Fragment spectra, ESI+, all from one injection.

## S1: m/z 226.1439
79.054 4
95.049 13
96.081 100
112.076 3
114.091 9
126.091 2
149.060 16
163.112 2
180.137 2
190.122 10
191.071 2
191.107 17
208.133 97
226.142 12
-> Ion formula C12H20NO3+; adduct and structure open. Estimated probability 1.00. Observed at 5.7 min.
Fragment ions: 226.142 = C12H20NO3+ (precursor) | 208.133 = C12H18NO2+ | 191.107 = C12H15O2+ | 190.122 = C12H16NO+ | 149.060 = C9H9O2+ | 114.091 = C6H12NO+ | 96.081 = C6H10N+ | 95.049 = C6H7O+

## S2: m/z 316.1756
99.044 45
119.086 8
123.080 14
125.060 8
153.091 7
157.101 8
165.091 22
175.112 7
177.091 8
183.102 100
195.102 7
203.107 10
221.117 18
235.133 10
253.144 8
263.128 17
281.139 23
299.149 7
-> Ion formula C15H26NO6+; adduct and structure open. Estimated probability 1.00. Observed at 5.4 min.
Fragment ions: 299.149 = C15H23O6+ | 281.139 = C15H21O5+ | 263.128 = C15H19O4+ | 253.144 = C14H21O4+ | 235.133 = C14H19O3+ | 221.117 = C13H17O3+ | 203.107 = C13H15O2+ | 195.102 = C11H15O3+ | 183.102 = C10H15O3+ | 175.112 = C12H15O+ | 165.091 = C10H13O2+ | 157.101 = C12H13+ | 153.091 = C9H13O2+ | 125.060 = C7H9O2+ | 123.080 = C8H11O+ | 119.086 = C9H11+ | 99.044 = C5H7O2+

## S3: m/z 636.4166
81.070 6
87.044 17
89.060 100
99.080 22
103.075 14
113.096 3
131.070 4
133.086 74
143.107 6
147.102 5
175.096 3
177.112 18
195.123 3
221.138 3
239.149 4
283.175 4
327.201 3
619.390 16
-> Likely formula C28H58O14 ([M+NH4]+, ion C28H62NO14+). Estimated probability 0.99. Observed at 5.5 min.
Fragment ions: 619.390 = C28H59O14+ | 283.175 = C12H27O7+ | 239.149 = C10H23O6+ | 177.112 = C8H17O4+ | 147.102 = C7H15O3+ | 143.107 = C8H15O2+ | 133.086 = C6H13O3+ | 131.070 = C6H11O3+ | 103.075 = C5H11O2+ | 99.080 = C6H11O+ | 89.060 = C4H9O2+ | 87.044 = C4H7O2+ | 81.070 = C6H9+

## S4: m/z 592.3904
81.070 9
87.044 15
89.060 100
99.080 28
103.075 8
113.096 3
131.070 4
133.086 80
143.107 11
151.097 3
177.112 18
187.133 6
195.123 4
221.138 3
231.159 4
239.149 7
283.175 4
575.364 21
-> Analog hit: dodecaethylene glycol | OCCOCCOCCOCCOCCOCCOCCOCCOCCOCCOCCOCCO | [M+NH4]+ | delta +28.0313 | +C2H4. So [M+NH4]+ of C26H54O13. Treat the relationship as a lead only. Observed at 5.4 min.
Fragment ions: 575.364 = C26H55O13+ | 221.138 = C10H21O5+ | 177.112 = C8H17O4+ | 133.086 = C6H13O3+ | 131.070 = C6H11O3+ | 89.060 = C4H9O2+ | 87.044 = C4H7O2+

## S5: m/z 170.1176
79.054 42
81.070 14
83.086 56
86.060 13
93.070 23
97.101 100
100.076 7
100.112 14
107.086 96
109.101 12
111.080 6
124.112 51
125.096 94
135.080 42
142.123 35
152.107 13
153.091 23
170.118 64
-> Ion formula C9H16NO2+; adduct and structure open. Possibly formed in the source. Estimated probability 1.00. Observed at 5.7 min.
Fragment ions: 170.118 = C9H16NO2+ (precursor) | 153.091 = C9H13O2+ | 152.107 = C9H14NO+ | 142.123 = C8H16NO+ | 135.080 = C9H11O+ | 125.096 = C8H13O+ | 124.112 = C8H14N+ | 111.080 = C7H11O+ | 109.101 = C8H13+ | 107.086 = C8H11+ | 100.112 = C6H14N+ | 100.076 = C5H10NO+ | 97.101 = C7H13+ | 93.070 = C7H9+ | 86.060 = C4H8NO+ | 83.086 = C6H11+ | 81.070 = C6H9+ | 79.054 = C6H7+

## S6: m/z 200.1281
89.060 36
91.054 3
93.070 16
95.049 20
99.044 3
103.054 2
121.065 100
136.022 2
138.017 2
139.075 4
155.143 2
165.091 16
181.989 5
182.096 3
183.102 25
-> Ion formula C10H18NO3+; adduct and structure open. Estimated probability 1.00. Observed at 5.6 min.
Fragment ions: 183.102 = C10H15O3+ | 165.091 = C10H13O2+ | 121.065 = C8H9O+ | 95.049 = C6H7O+ | 93.070 = C7H9+ | 89.060 = C4H9O2+

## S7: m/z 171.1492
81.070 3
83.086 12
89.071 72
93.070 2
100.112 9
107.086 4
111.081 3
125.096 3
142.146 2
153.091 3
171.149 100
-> Likely formula C9H18N2O ([M+H]+, ion C9H19N2O+). Estimated probability 0.96. Observed at 5.7 min.
Fragment ions: 171.149 = C9H19N2O+ (precursor) | 107.086 = C8H11+ | 100.112 = C6H14N+ | 89.071 = C3H9N2O+ | 83.086 = C6H11+ | 81.070 = C6H9+

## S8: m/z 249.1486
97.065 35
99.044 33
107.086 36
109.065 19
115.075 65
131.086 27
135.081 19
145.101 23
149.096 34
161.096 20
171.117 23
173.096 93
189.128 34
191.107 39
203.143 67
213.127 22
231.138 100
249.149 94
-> Ion formula C15H21O3+; adduct and structure open. Estimated probability 1.00. Observed at 5.7 min.
Fragment ions: 249.149 = C15H21O3+ (precursor) | 231.138 = C15H19O2+ | 213.127 = C15H17O+ | 203.143 = C14H19O+ | 191.107 = C12H15O2+ | 189.128 = C13H17O+ | 173.096 = C12H13O+ | 171.117 = C13H15+ | 161.096 = C11H13O+ | 149.096 = C10H13O+ | 145.101 = C11H13+ | 135.081 = C9H11O+ | 131.086 = C10H11+ | 115.075 = C6H11O2+ | 109.065 = C7H9O+ | 107.086 = C8H11+ | 99.044 = C5H7O2+ | 97.065 = C6H9O+

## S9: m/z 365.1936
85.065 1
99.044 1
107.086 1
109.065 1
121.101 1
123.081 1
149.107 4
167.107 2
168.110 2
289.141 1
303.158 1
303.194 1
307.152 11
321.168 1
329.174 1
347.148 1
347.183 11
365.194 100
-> Likely formula C18H30O6 ([M+Na]+, ion C18H30NaO6+). Estimated probability 0.93. Observed at 5.5 min.
Fragment ions: 365.194 = C18H30NaO6+ (precursor) | 347.183 = C18H28NaO5+ | 321.168 = C16H26NaO5+ | 307.152 = C15H24NaO5+ | 303.194 = C17H28NaO3+ | 303.158 = C16H24NaO4+ | 289.141 = C15H22NaO4+ | 167.107 = C10H15O2+ | 123.081 = C8H11O+ | 121.101 = C9H13+ | 109.065 = C7H9O+ | 107.086 = C8H11+ | 99.044 = C5H7O2+ | 85.065 = C5H9O+
Possible structures for C18H30O6 [M+Na]+ (probability): 2,3-Dinor-TXB2 (LMFA03030003), CCCCCC(O)C=CC1OC(O)CC(O)C1CC=CCC(=O)O, p=0.06 | 2,3-Dinor-6-keto-prostaglandin F1 a, CCCCCC(O)C=CC1C(O)CC(O)C1CC(=O)CCC(=O)O, p=0.05 | not listed, p=0.89

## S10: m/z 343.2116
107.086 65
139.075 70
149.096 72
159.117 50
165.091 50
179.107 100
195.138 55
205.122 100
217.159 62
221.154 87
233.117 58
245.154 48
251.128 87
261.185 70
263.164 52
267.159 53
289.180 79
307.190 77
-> Ion formula C18H31O6+; adduct and structure open. Estimated probability 1.00. Observed at 5.6 min.
Fragment ions: 307.190 = C18H27O4+ | 289.180 = C18H25O3+ | 267.159 = C15H23O4+ | 263.164 = C16H23O3+ | 261.185 = C17H25O2+ | 245.154 = C16H21O2+ | 221.154 = C14H21O2+ | 217.159 = C15H21O+ | 195.138 = C12H19O2+ | 179.107 = C11H15O2+ | 165.091 = C10H13O2+ | 159.117 = C12H15+ | 149.096 = C10H13O+ | 139.075 = C8H11O2+ | 107.086 = C8H11+

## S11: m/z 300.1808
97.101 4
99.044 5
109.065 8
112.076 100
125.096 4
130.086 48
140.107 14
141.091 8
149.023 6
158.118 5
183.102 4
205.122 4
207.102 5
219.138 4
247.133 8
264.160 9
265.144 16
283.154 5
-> Ion formula C15H26NO5+; adduct and structure open. Estimated probability 1.00. Observed at 5.6 min.
Fragment ions: 283.154 = C15H23O5+ | 265.144 = C15H21O4+ | 264.160 = C15H22NO3+ | 247.133 = C15H19O3+ | 207.102 = C12H15O3+ | 183.102 = C10H15O3+ | 158.118 = C8H16NO2+ | 149.023 = C8H5O3+ | 141.091 = C8H13O2+ | 140.107 = C8H14NO+ | 130.086 = C6H12NO2+ | 125.096 = C8H13O+ | 112.076 = C6H10NO+ | 109.065 = C7H9O+ | 99.044 = C5H7O2+ | 97.101 = C7H13+

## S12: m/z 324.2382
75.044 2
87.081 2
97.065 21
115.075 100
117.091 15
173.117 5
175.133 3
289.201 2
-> Likely formula C15H30O6 ([M+NH4]+, ion C15H34NO6+). Estimated probability 1.00. Observed at 5.6 min.
Fragment ions: 173.117 = C9H17O3+ | 117.091 = C6H13O2+ | 115.075 = C6H11O2+ | 97.065 = C6H9O+

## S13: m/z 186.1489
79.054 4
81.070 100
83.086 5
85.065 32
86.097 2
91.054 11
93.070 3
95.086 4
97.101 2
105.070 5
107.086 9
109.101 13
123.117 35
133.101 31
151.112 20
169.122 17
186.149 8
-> Ion formula C10H20NO2+; adduct and structure open. Estimated probability 1.00. Observed at 5.5 min.
Fragment ions: 186.149 = C10H20NO2+ (precursor) | 169.122 = C10H17O2+ | 151.112 = C10H15O+ | 133.101 = C10H13+ | 123.117 = C9H15+ | 109.101 = C8H13+ | 107.086 = C8H11+ | 105.070 = C8H9+ | 91.054 = C7H7+ | 85.065 = C5H9O+ | 83.086 = C6H11+ | 81.070 = C6H9+ | 79.054 = C6H7+

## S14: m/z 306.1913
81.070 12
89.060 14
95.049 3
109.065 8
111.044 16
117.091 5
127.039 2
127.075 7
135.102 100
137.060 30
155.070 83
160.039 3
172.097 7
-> Likely formula C14H24O6 ([M+NH4]+, ion C14H28NO6+). Estimated probability 0.96. Observed at 5.4 min.
Fragment ions: 172.097 = C8H14NO3+ | 155.070 = C8H11O3+ | 137.060 = C8H9O2+ | 135.102 = C6H15O3+ | 127.075 = C7H11O2+ | 117.091 = C6H13O2+ | 111.044 = C6H7O2+ | 109.065 = C7H9O+ | 89.060 = C4H9O2+ | 81.070 = C6H9+

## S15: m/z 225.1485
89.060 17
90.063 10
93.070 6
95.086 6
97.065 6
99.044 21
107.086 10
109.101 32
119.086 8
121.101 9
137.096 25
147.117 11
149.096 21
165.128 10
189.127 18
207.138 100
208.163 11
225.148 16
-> Likely formula C13H20O3 ([M+H]+, ion C13H21O3+). Estimated probability 0.89. Observed at 5.4 min.
Fragment ions: 225.148 = C13H21O3+ (precursor) | 207.138 = C13H19O2+ | 189.127 = C13H17O+ | 165.128 = C11H17O+ | 149.096 = C10H13O+ | 147.117 = C11H15+ | 137.096 = C9H13O+ | 121.101 = C9H13+ | 119.086 = C9H11+ | 109.101 = C8H13+ | 107.086 = C8H11+ | 99.044 = C5H7O2+ | 97.065 = C6H9O+ | 95.086 = C7H11+ | 93.070 = C7H9+

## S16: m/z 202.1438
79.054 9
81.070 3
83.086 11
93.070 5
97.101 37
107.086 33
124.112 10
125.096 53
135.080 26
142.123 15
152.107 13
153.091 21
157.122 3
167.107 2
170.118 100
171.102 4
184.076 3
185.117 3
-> Ion formula C10H20NO3+; adduct and structure open. Estimated probability 1.00. Observed at 5.6 min.
Fragment ions: 171.102 = C9H15O3+ | 170.118 = C9H16NO2+ | 153.091 = C9H13O2+ | 152.107 = C9H14NO+ | 142.123 = C8H16NO+ | 135.080 = C9H11O+ | 125.096 = C8H13O+ | 124.112 = C8H14N+ | 107.086 = C8H11+ | 97.101 = C7H13+ | 93.070 = C7H9+ | 83.086 = C6H11+ | 79.054 = C6H7+

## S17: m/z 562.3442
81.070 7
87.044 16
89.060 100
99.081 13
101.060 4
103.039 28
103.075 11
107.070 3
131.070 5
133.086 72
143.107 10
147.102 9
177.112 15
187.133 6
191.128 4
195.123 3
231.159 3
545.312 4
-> Likely formula C24H48O13 ([M+NH4]+, ion C24H52NO13+). Estimated probability 0.99. Observed at 5.5 min.
Fragment ions: 191.128 = C9H19O4+ | 187.133 = C10H19O3+ | 177.112 = C8H17O4+ | 147.102 = C7H15O3+ | 143.107 = C8H15O2+ | 133.086 = C6H13O3+ | 131.070 = C6H11O3+ | 103.075 = C5H11O2+ | 103.039 = C4H7O3+ | 99.081 = C6H11O+ | 89.060 = C4H9O2+ | 87.044 = C4H7O2+ | 81.070 = C6H9+

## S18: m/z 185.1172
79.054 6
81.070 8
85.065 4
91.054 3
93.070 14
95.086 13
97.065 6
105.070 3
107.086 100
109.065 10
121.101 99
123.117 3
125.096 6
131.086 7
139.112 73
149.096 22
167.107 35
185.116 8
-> Ion formula C10H17O3+; adduct and structure open. Estimated probability 1.00. Observed at 5.4 min.
Fragment ions: 185.116 = C10H17O3+ (precursor) | 167.107 = C10H15O2+ | 149.096 = C10H13O+ | 139.112 = C9H15O+ | 131.086 = C10H11+ | 125.096 = C8H13O+ | 121.101 = C9H13+ | 109.065 = C7H9O+ | 107.086 = C8H11+ | 97.065 = C6H9O+ | 95.086 = C7H11+ | 93.070 = C7H9+ | 85.065 = C5H9O+ | 81.070 = C6H9+ | 79.054 = C6H7+

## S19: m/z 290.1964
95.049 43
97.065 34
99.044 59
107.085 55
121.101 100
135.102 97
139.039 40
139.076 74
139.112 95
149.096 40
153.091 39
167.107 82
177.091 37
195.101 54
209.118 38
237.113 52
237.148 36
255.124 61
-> Ion formula C14H28NO5+; adduct and structure open. Estimated probability 0.98. Observed at 5.4 min.
Fragment ions: 237.148 = C14H21O3+ | 209.118 = C12H17O3+ | 195.101 = C11H15O3+ | 177.091 = C11H13O2+ | 153.091 = C9H13O2+ | 149.096 = C10H13O+ | 139.112 = C9H15O+ | 139.076 = C8H11O2+ | 139.039 = C7H7O3+ | 135.102 = C6H15O3+ | 121.101 = C9H13+ | 107.085 = C8H11+ | 99.044 = C5H7O2+ | 97.065 = C6H9O+ | 95.049 = C6H7O+

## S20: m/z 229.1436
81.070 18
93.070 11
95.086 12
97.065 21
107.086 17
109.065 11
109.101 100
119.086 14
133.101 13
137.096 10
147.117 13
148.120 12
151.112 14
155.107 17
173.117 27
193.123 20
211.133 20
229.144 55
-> Likely formula C12H20O4 ([M+H]+, ion C12H21O4+). Estimated probability 0.78. Observed at 5.5 min.
Fragment ions: 229.144 = C12H21O4+ (precursor) | 211.133 = C12H19O3+ | 193.123 = C12H17O2+ | 173.117 = C9H17O3+ | 155.107 = C9H15O2+ | 151.112 = C10H15O+ | 147.117 = C11H15+ | 137.096 = C9H13O+ | 133.101 = C10H13+ | 119.086 = C9H11+ | 109.101 = C8H13+ | 109.065 = C7H9O+ | 107.086 = C8H11+ | 97.065 = C6H9O+ | 95.086 = C7H11+ | 93.070 = C7H9+ | 81.070 = C6H9+

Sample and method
Source given for the study: environmental samples
Instrument: Q Exactive
Study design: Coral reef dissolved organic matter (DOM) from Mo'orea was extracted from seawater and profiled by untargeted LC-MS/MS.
Method: Q Exactive LC-MS/MS, PPL extract
Setting: coral reef, Mo'orea
Material: seawater DOM (PPL extract)
Data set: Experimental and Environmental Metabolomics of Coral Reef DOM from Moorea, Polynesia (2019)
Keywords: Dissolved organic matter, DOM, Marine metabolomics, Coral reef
